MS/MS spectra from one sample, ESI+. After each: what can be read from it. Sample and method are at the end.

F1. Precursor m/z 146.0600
strong (>30%): 118.0653 [C8H8N+ (CO lost)] 146.0602 [C9H8NO+ precursor]
medium (5-30%): 119.0685 121.9665 123.9645
Annotation: Ion formula C9H8NO+; adduct and structure open. Confidence 1.00. Eluted at 3.7 min.

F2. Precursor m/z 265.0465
strong (>30%): 100.0217 [C4H6NS+ (C8H7NOS lost)] 180.0482 [C9H10NOS+ (C3H3NS lost)] 265.0469 [C12H13N2OS2+ precursor]
medium (5-30%): 86.0061 [C3H4NS+ (C9H9NOS lost)] 91.8680 99.0138 112.0218 [C5H6NS+ (C7H7NOS lost)] 120.0444 [C7H6NO+ (C5H7NS2 lost)] 137.0060 [C7H5OS+ (C5H8N2S lost)] 146.0094 [C5H8NS2+ (C7H5NO lost)] 190.0318 [C10H8NOS+ (C2H5NS lost)]
weak (<5%): 151.0807 163.0218 [C9H7OS+ (C3H6N2S lost)]
Annotation: C12H13N2OS2+; most likely C12H12N2OS2 as [M+H]+. No structure assigned. Class: Phenols. Confidence 0.98. Eluted at 5.0 min.
Chance of each structure for C12H12N2OS2 [M+H]+: Oc1ccccc1C1=NC(C2N=CCS2)CS1 (in silico) (0.15); not listed (0.85)

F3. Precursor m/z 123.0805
strong (>30%): 123.0806 [C8H11O+ precursor]
medium (5-30%): 81.0702 [C6H9+ (C2H2O lost)]
weak (<5%): 52.0280 62.0187 67.0548 [C5H7+ (C3H4O lost)] 95.0857 [C7H11+ (CO lost)] 99.9284
Annotation: C8H11O+; most likely C8H10O as [M+H]+. No structure assigned. Confidence 0.94. Eluted at 3.5 min.
Chance of each structure for C8H10O [M+H]+: 4-Ethylphenol, CCc1ccc(O)cc1 (0.09); 2-Phenylethanol, OCCc1ccccc1 (0.04); 2-Ethylphenol, CCc1ccccc1O (0.03); 2-Methylbenzyl alcohol, Cc1ccccc1CO (0.03); not listed (0.81)

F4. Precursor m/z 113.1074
strong (>30%): 70.0656 [C4H8N+ (C2H5N lost)] 96.0809 [C6H10N+ (NH3 lost)] 113.1076 [C6H13N2+ precursor]
medium (5-30%): 58.0658 [C3H8N+ (C3H5N lost)] 68.0501 [C4H6N+ (C2H7N lost)] 72.9375 86.0602 90.9484
weak (<5%): 56.0501 [C3H6N+ (C3H7N lost)] 72.0811 [C4H10N+ (C2H3N lost)]
Annotation: C6H13N2+; most likely C6H12N2 as [M+H]+. No structure assigned. Confidence 0.92. Eluted at 4.9 min.

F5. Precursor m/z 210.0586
strong (>30%): 210.0586 [C10H12NO2S+ precursor]
medium (5-30%): 57.0341 [C3H5O+ (C7H7NOS lost)] 73.0111 [C3H5S+ (C7H7NO2 lost)] 80.9482 91.0213 [C3H7OS+ (C7H5NO lost)] 103.1087 120.0446 [C7H6NO+ (C3H6OS lost)] 151.0393
weak (<5%): 84.1055 95.0863 [C7H11+ (C3HNO2S lost)] 137.8309 184.0871
Annotation: C10H12NO2S+; most likely C10H11NO2S as [M+H]+. No structure assigned. Class: Phenols. Confidence 0.94. Eluted at 4.8 min.
Chance of each structure for C10H11NO2S [M+H]+: Aerugine, OCC1CSC(c2ccccc2O)=N1 (0.21); not listed (0.79)

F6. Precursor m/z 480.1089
strong (>30%): 222.0047 [C10H8NOS2+] 293.0418 [C13H13N2O2S2+ (C8H13NO2S lost)]
medium (5-30%): 190.0324 [C10H8NOS+] 205.0435 [C10H9N2OS+] 275.0316 [C13H11N2OS2+] 276.0149 294.0444
Annotation: C21H26N3O4S3+; most likely C21H25N3O4S3 as [M+H]+. No structure assigned. Class: Carboxylic acids and derivatives. Confidence 0.96. Eluted at 4.6 min.

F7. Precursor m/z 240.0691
strong (>30%): 190.0323 [C10H8NOS+ (CH6O2 lost)]
medium (5-30%): 103.0213 [C4H7OS+ (C7H7NO2 lost)] 120.0445 [C7H6NO+ (C4H8O2S lost)] 178.0323 [C9H8NOS+ (C2H6O2 lost)] 191.0356 208.0429 [C10H10NO2S+ (CH4O lost)] 222.0586 [C11H12NO2S+ (H2O lost)] 240.0692 [C11H14NO3S+ precursor]
weak (<5%): 70.9953 [C3H3S+ (C8H11NO3 lost)]
Annotation: C11H14NO3S+; most likely C11H13NO3S as [M+H]+. No structure assigned. Confidence 0.97. Eluted at 4.1 min.
Chance of each structure for C11H13NO3S [M+H]+: COC(O)C1CSC(c2ccccc2O)=N1 (in silico) (0.09); COCC1(O)CSC(c2ccccc2O)=N1 (in silico) (0.04); COC1(CO)CSC(c2ccccc2O)=N1 (in silico) (0.03); COC1SC(c2ccccc2O)=NC1CO (in silico) (0.03); not listed (0.81)

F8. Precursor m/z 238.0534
strong (>30%): 86.9901 [C3H3OS+ (C8H9NO2 lost)] 119.0164 [C4H7O2S+ (C7H5NO lost)] 120.0446 [C7H6NO+ (C4H6O2S lost)] 238.0537 [C11H12NO3S+ precursor]
medium (5-30%): 58.9955 [C2H3S+ (C9H9NO3 lost)] 121.1013 178.0323 [C9H8NOS+ (C2H4O2 lost)]
weak (<5%): 91.8646 91.8693 109.1013 132.0462 145.0284 [C9H5O2+ (C2H7NOS lost)] 178.0460
Annotation: C11H12NO3S+; most likely C11H11NO3S as [M+H]+. No structure assigned. Class: Carboxylic acids and derivatives. Confidence 0.99. Eluted at 5.1 min.
Chance of each structure for C11H11NO3S [M+H]+: COC(=O)C1CSC(c2ccccc2O)=N1 (0.46); not listed (0.54)

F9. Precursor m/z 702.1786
strong (>30%): 137.0235 [C7H5O3+] 224.0557 [C10H10NO5+] 238.0714 [C11H12NO5+]
medium (5-30%): 60.0449 [C2H6NO+] 171.0768 [C7H11N2O3+] 178.0501 [C9H8NO3+] 196.0607 [C9H10NO4+] 206.0452 [C10H8NO4+] 239.0742 242.0656 [C10H12NO6+]
Annotation: Ion formula C31H32N3O16+; adduct and structure open. Class: Benzene and substituted derivatives. Confidence 0.97. Eluted at 4.0 min.

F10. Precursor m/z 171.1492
strong (>30%): 72.0448 [C3H6NO+ (C6H13N lost)] 89.0711 [C3H9N2O+ (C6H10 lost)] 171.1496 [C9H19N2O+ precursor]
medium (5-30%): 55.0548 [C4H7+ (C5H12N2O lost)] 83.0859 [C6H11+ (C3H8N2O lost)]
weak (<5%): 70.0325
Annotation: C9H19N2O+; most likely C9H18N2O as [M+H]+. No structure assigned. Confidence 0.90. Eluted at 3.6 min.
Chance of each structure for C9H18N2O [M+H]+: 3-Cyclohexyl-1,1-dimethylurea, CN(C)C(=O)NC1CCCCC1 (0.14); not listed (0.86)

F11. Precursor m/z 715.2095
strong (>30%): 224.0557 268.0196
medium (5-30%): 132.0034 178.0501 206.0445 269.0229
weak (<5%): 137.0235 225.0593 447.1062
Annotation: No confident match or formula. Eluted at 4.1 min.

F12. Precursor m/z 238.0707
strong (>30%): 238.0715 [C11H12NO5+ precursor]
medium (5-30%): 137.0234 [C7H5O3+ (C4H7NO2 lost)] 150.0551 [C8H8NO2+ (C3H4O3 lost)] 178.0501 [C9H8NO3+ (C2H4O2 lost)]
weak (<5%): 74.0597 [C3H8NO+ (C8H4O4 lost)] 84.9598 123.0445 [C7H7O2+ (C4H5NO3 lost)] 136.0391 [C7H6NO2+ (C4H6O3 lost)] 179.0549
Annotation: C11H12NO5+; most likely C11H11NO5 as [M+H]+. No structure assigned. Class: Carboxylic acids and derivatives. Confidence 0.93. Eluted at 4.0 min.
Chance of each structure for C11H11NO5 [M+H]+: COC(=O)C1COC(c2cccc(O)c2O)=N1 (in silico) (0.10); COC(=O)C1COC(c2ccc(O)cc2O)=N1 (in silico) (0.03); not listed (0.87)

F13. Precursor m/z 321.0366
strong (>30%): 219.9891 [C10H6NOS2+ (C4H7NO2 lost)] 275.0309 [C13H11N2OS2+ (CH2O2 lost)] 321.0374 [C14H13N2O3S2+ precursor]
medium (5-30%): 51.0788 56.9051 73.0110 [C3H5S+] 80.9482 82.9452 90.9815 94.0022 101.0053 [C4H5OS+] 190.2043 203.0275 [C10H7N2OS+ (C4H6O2S lost)] 259.1898
Annotation: C14H13N2O3S2+; most likely C14H12N2O3S2 as [M+H]+. No structure assigned. Class: Carboxylic acids and derivatives. Confidence 0.96. Eluted at 4.8 min.
Chance of each structure for C14H12N2O3S2 [M+H]+: CC1(C(=O)O)CSC(c2csc(-c3ccccc3O)n2)=N1 (in silico) (0.15); not listed (0.85)

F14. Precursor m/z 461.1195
strong (>30%): 137.0238 [C7H5O3+] 238.0715 [C11H12NO5+]
medium (5-30%): 120.0656 [C4H10NO3+] 150.0551 [C8H8NO2+] 178.0501 [C9H8NO3+] 206.0454 [C10H8NO4+] 239.0751
Annotation: C21H21N2O10+; most likely C21H20N2O10 as [M+H]+. No structure assigned. Class: Benzene and substituted derivatives. Confidence 0.98. Eluted at 4.2 min.
Chance of each structure for C21H20N2O10 [M+H]+: C=C(NC(=O)c1cccc(O)c1O)C(=O)OCC(NC(=O)c1cccc(O)c1O)C(=O)OC (0.46); O=C1CC(NC(=O)c2cccc(O)c2O)COC(=O)C(NC(=O)c2cccc(O)c2O)CO1 (in silico) (0.03); not listed (0.51)

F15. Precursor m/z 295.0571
strong (>30%): 190.0325 [C10H8NOS+ (C3H7NOS lost)] 295.0572 [C13H15N2O2S2+ precursor]
medium (5-30%): 91.8665 142.0323 [C6H8NOS+ (C7H7NOS lost)] 173.0713 [C10H9N2O+ (C3H6OS2 lost)] 191.0349 224.0204 [C10H10NOS2+ (C3H5NO lost)] 278.7944
weak (<5%): 142.8510 163.8674
Annotation: Ion formula C13H15N2O2S2+; adduct and structure open. May be an in-source fragment. Confidence 0.99. Eluted at 4.1 min.

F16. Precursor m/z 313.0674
strong (>30%): 190.0323 [C10H8NOS+ (C3H9NO2S lost)] 295.0575 [C13H15N2O2S2+ (H2O lost)]
medium (5-30%): 51.9367 70.9956 [C3H3S+] 75.8757 80.9484 82.9457 142.0327 [C6H8NOS+ (C7H9NO2S lost)] 188.1512 206.2193 208.0439 [C10H10NO2S+ (C3H7NOS lost)] 270.9937 296.0599 313.0697 [C13H17N2O3S2+ precursor]
weak (<5%): 50.9265 97.1301
Annotation: C13H17N2O3S2+; most likely C13H16N2O3S2 as [M+H]+. No structure assigned. Confidence 0.94. Eluted at 3.6 min.
Chance of each structure for C13H16N2O3S2 [M+H]+: Oc1ccccc1C1=NC(C2NC(C(O)O)CS2)CS1 (in silico) (0.18); not listed (0.82)

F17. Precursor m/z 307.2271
strong (>30%): 289.2166 [C19H29O2+ (H2O lost)] 307.2271 [C19H31O3+ precursor]
medium (5-30%): 81.0701 [C6H9+] 93.0699 [C7H9+] 95.0857 [C7H11+] 105.0700 [C8H9+] 107.0855 [C8H11+] 109.0649 [C7H9O+ (C12H22O2 lost)] 119.0858 [C9H11+ (C10H20O3 lost)] 121.0649 [C8H9O+ (C11H22O2 lost)] 135.0807 [C9H11O+ (C10H20O2 lost)] 147.1171 [C11H15+ (C8H16O3 lost)] 163.1122 [C11H15O+ (C8H16O2 lost)] 165.1279 [C11H17O+ (C8H14O2 lost)] 251.1642 [C15H23O3+ (C4H8 lost)] 261.2218 [C18H29O+ (CH2O2 lost)] 290.2204
weak (<5%): 177.1279 [C12H17O+ (C7H14O2 lost)]
Annotation: Ion formula C19H31O3+; adduct and structure open. Confidence 1.00. Eluted at 5.0 min.
Chance of each structure for C19H30O3 [M+H]+: 9-(3-methyl-5-pentylfuran-2-yl)non-8-enoic acid, CCCCCc1cc(C)c(C=CCCCCCCC(=O)O)o1 (0.17); not listed (0.83)

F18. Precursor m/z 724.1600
strong (>30%): 159.0056 [C7H4NaO3+] 211.0691 [C7H12N2NaO4+] 215.0641 [C6H12N2NaO5+] 246.0378 [C10H9NNaO5+] 260.0534 [C11H11NNaO5+] 264.0482 [C10H11NNaO6+] 347.0856 351.0803 483.1016 [C21H20N2NaO10+]
medium (5-30%): 128.0318 [C3H7NNaO3+] 178.0499 [C9H8NO3+] 197.0536 [C6H10N2NaO4+] 238.0711 [C11H12NO5+] 247.0400 348.0882 452.1267 487.0964 [C20H20N2NaO11+] 588.1476
Annotation: C31H31N3NaO16+; most likely C31H31N3O16 as [M+Na]+. No structure assigned. Confidence 0.99. Eluted at 4.0 min.
Chance of each structure for C31H31N3O16 [M+Na]+: COC(=O)C(COC(=O)C(COC(=O)C(CO)NC(=O)c1cccc(O)c1O)NC(=O)c1cccc(O)c1O)NC(=O)c1cccc(O)c1O (in silico) (0.09); CC(OC(=O)C(COC(=O)C(CO)NC(=O)c1cccc(O)c1O)NC(=O)c1cccc(O)c1O)C(NC(=O)c1cccc(O)c1O)C(=O)O (in silico) (0.03); not listed (0.88)

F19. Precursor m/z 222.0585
strong (>30%): 190.0324 [C10H8NOS+ (CH4O lost)]
medium (5-30%): 70.9954 [C3H3S+ (C8H9NO2 lost)] 191.0356 222.0588 [C11H12NO2S+ precursor]
weak (<5%): 120.0446 [C7H6NO+ (C4H6OS lost)]
Annotation: Ion formula C11H12NO2S+; adduct and structure open. Confidence 1.00. Eluted at 4.1 min.

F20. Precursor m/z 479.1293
strong (>30%): 238.0714 [C11H12NO5+]
medium (5-30%): 60.0450 [C2H6NO+] 91.8690 137.0236 [C7H5O3+] 150.0552 [C8H8NO2+] 178.0507 [C9H8NO3+] 196.0605 [C9H10NO4+] 224.0560 [C10H10NO5+]
weak (<5%): 91.8639 120.0661 [C4H10NO3+] 171.0766 [C7H11N2O3+]
Annotation: Ion formula C21H23N2O11+; adduct and structure open. Class: Peptidomimetics. Confidence 1.00. Eluted at 4.0 min.

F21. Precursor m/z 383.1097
strong (>30%): 121.0285 [C7H5O2+] 212.0744 [C10H14NO2S+ (C7H9NO2S lost)] 246.0621 [C10H16NO2S2+ (C7H7NO2 lost)] 263.0887 [C10H19N2O2S2+ (C7H4O2 lost)]
medium (5-30%): 200.0744 [C9H14NO2S+ (C8H9NO2S lost)] 229.1026 264.0916 365.1002 [C17H21N2O3S2+ (H2O lost)] 383.1111 [C17H23N2O4S2+ precursor]
weak (<5%): 138.0556 [C7H8NO2+] 186.0585 [C8H12NO2S+ (C9H11NO2S lost)]
Annotation: C17H23N2O4S2+; most likely C17H22N2O4S2 as [M+H]+. No structure assigned. Confidence 0.92. Eluted at 4.0 min.

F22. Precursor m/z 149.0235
strong (>30%): 149.0236 [C8H5O3+ precursor]
medium (5-30%): 105.9631 121.0285 [C7H5O2+ (CO lost)]
weak (<5%): 65.0390 [C5H5+ (C3O3 lost)] 85.9975 93.0337 [C6H5O+ (C2O2 lost)] 105.0339 [C7H5O+ (CO2 lost)] 146.9810
Annotation: Ion formula C8H5O3+; adduct and structure open. Confidence 1.00. Eluted at 5.1 min.

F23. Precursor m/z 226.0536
strong (>30%): 120.0445 [C7H6NO+ (C3H6O2S lost)] 178.0325 [C9H8NOS+ (CH4O2 lost)] 208.0430 [C10H10NO2S+ (H2O lost)] 226.0535 [C10H12NO3S+ precursor]
medium (5-30%): 190.0328 [C10H8NOS+ (2 H2O lost)]
Annotation: C10H12NO3S+; most likely C10H11NO3S as [M+H]+. No structure assigned. Confidence 0.96. Eluted at 3.9 min.
Chance of each structure for C10H11NO3S [M+H]+: OCC1N=C(c2ccccc2O)SC1O (in silico) (0.05); Oc1ccccc1C1=NC(C(O)O)CS1 (in silico) (0.04); OCC1(O)CSC(c2ccccc2O)=N1 (in silico) (0.03); not listed (0.88)

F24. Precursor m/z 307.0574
strong (>30%): 87.0265 [C4H7S+] 203.0277 [C10H7N2OS+ (C4H8OS lost)] 219.9891 [C10H6NOS2+ (C4H9NO lost)] 261.0157 [C12H9N2OS2+ (C2H6O lost)] 307.0576 [C14H15N2O2S2+ precursor]
medium (5-30%): 58.9956 [C2H3S+] 71.0496 [C4H7O+] 80.9482 85.0109 [C4H5S+] 86.9902 [C3H3OS+] 220.9918 222.0222 229.0435 [C12H9N2OS+ (C2H6OS lost)] 289.0468 [C14H13N2OS2+ (H2O lost)]
weak (<5%): 105.0005 [C3H5O2S+] 204.0315 262.0191
Annotation: C14H15N2O2S2+; most likely C14H14N2O2S2 as [M+H]+. No structure assigned. Confidence 0.91. Eluted at 4.6 min.

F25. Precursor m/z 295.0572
strong (>30%): 190.0323 [C10H8NOS+ (C3H7NOS lost)] 295.0576 [C13H15N2O2S2+ precursor]
medium (5-30%): 80.9481 114.0374 [C5H8NS+ (C8H7NO2S lost)] 142.0324 [C6H8NOS+ (C7H7NOS lost)] 173.0714 [C10H9N2O+ (C3H6OS2 lost)] 176.0199 [C6H10NOS2+ (C7H5NO lost)] 191.0358
weak (<5%): 70.9952 [C3H3S+] 224.0206 [C10H10NOS2+ (C3H5NO lost)] 261.0686
Annotation: C13H15N2O2S2+; most likely C13H14N2O2S2 as [M+H]+. No structure assigned. Confidence 0.94. Eluted at 4.8 min.
Chance of each structure for C13H14N2O2S2 [M+H]+: O=CC1CSC(C2CSC(c3ccccc3O)=N2)N1 (in silico) (0.20); not listed (0.80)

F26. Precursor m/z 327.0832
strong (>30%): 103.0213 [C4H7OS+] 190.0324 [C10H8NOS+ (C4H11NO2S lost)] 295.0575 [C13H15N2O2S2+ (CH4O lost)] 309.0729 [C14H17N2O2S2+ (H2O lost)]
medium (5-30%): 86.0601 [C4H8NO+] 112.0215 [C5H6NS+] 130.0320 [C5H8NOS+ (C9H11NO2S lost)] 142.0323 [C6H8NOS+ (C8H11NO2S lost)] 158.0094 [C6H8NS2+ (C8H11NO3 lost)] 173.0712 [C10H9N2O+ (C4H10O2S2 lost)] 178.0319 [C9H8NOS+ (C5H11NO2S lost)] 180.0479 [C9H10NOS+ (C5H9NO2S lost)] 191.0368 224.0201 [C10H10NOS2+ (C4H9NO2 lost)] 263.0856 [C13H15N2O2S+ (CH4OS lost)] 277.0464 [C13H13N2OS2+ (CH6O2 lost)] 296.0608 327.0859 [C14H19N2O3S2+ precursor]
Annotation: C14H19N2O3S2+; most likely C14H18N2O3S2 as [M+H]+. No structure assigned. Confidence 1.00. Eluted at 4.1 min.
Chance of each structure for C14H18N2O3S2 [M+H]+: COC(O)C1CSC(C2CSC(c3ccccc3O)=N2)N1 (in silico) (0.20); not listed (0.80)

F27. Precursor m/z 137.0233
strong (>30%): 137.0236 [C7H5O3+ precursor]
medium (5-30%): 81.0340 [C5H5O+ (C2O2 lost)] 91.0544 95.0855 107.0130 109.0286 [C6H5O2+ (CO lost)]
weak (<5%): 55.0183 [C3H3O+ (C4H2O2 lost)] 71.9986 99.9633 109.1010 127.0392
Annotation: Ion formula C7H5O3+; adduct and structure open. May be an in-source fragment. Confidence 1.00. Eluted at 3.5 min.

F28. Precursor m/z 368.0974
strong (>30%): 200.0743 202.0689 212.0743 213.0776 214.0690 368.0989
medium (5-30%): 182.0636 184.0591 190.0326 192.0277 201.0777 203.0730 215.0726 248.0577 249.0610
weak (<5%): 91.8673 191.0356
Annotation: Not annotated. Eluted at 5.0 min.

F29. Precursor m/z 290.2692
strong (>30%): 242.2482 [C15H32NO+ (CH4O2 lost)] 290.2695 [C16H36NO3+ precursor]
medium (5-30%): 56.0501 [C3H6N+] 58.0657 [C3H8N+] 74.0604 [C3H8NO+] 88.0759 [C4H10NO+] 122.0813 [C4H12NO3+ (C12H24 lost)]
weak (<5%): 57.0704 [C4H9+] 71.0859 [C5H11+] 86.0604 [C4H8NO+] 118.0864 [C5H12NO2+ (C11H24O lost)] 243.2515 272.2592 [C16H34NO2+ (H2O lost)]
Annotation: Ion formula C16H36NO3+; adduct and structure open. Class: Organonitrogen compounds. Confidence 0.99. Eluted at 5.1 min.

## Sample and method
Instrument: Q Exactive
This injection: run type: standard; treatment: iron added
Data set: Cheese culture extracts 20190516
